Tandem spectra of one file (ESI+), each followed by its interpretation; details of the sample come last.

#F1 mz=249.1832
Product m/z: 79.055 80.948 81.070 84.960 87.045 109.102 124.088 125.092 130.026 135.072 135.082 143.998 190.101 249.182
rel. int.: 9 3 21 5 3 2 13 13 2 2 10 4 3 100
label: [C6H7+] - [C6H9+] - [C4H7O2+] [C8H13+] - - - - - - - [precursor]
Call: The ion is C14H26NaO2+. This ion alone may not settle the call. (p = 0.98). It comes off at 291 s.

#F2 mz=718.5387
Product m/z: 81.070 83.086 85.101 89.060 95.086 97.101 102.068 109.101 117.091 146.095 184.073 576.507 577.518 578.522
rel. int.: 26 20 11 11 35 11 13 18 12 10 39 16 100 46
label: [C6H9+] [C6H11+] [C6H13+] - [C7H11+] [C7H13+] - [C8H13+] [C6H13O2+] - [C5H15NO4P+] - [C37H69O4+] -
Call: The ion is C39H77NO8P+. Likely class: Glycerophospholipids. (p = 1.00). It comes off at 319 s.

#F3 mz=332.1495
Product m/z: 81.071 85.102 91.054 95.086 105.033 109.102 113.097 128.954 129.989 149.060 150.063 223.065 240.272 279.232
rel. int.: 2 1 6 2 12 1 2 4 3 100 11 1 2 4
label: - - [C7H7+] - [C7H5O+ benzoyl] - - - - [C9H9O2+ from *CCOC(=O)c1ccccc1] - - - -
Call: Best structure, with high confidence: Diethylene glycol dibenzoate, O=C(OCCOCCOC(=O)c1ccccc1)c1ccccc1 (C18H18O5, [M+NH4]+). Likely class: Benzene and substituted derivatives. (p = 0.96). It comes off at 300 s.
Candidates for C18H18O5 [M+NH4]+, with the chance of each: 96% Diethylene glycol dibenzoate, O=C(OCCOCCOC(=O)c1ccccc1)c1ccccc1 | 4% other

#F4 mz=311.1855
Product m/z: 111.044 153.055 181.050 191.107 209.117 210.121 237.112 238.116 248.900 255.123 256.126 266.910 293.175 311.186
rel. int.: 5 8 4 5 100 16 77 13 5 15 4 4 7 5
label: [C6H7O2+] [C8H9O3+] [C9H9O4+] [C12H15O2+] [C12H17O3+] - [C13H17O4+ loss of C4H10O] - - [C13H19O5+ loss of C4H8] - - [C17H25O4+ loss of H2O] [precursor]
Call: Tentative composition C17H27O5+. (p = 0.58). It comes off at 273 s.

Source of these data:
Sample origin: Zea mays
Acquired on: Q-Exactive
Preparation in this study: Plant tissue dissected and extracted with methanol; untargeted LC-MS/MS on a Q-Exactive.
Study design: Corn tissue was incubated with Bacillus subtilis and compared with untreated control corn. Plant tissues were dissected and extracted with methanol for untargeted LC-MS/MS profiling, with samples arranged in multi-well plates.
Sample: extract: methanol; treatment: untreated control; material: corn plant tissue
Data set: Corn-Bacillus Interaction V
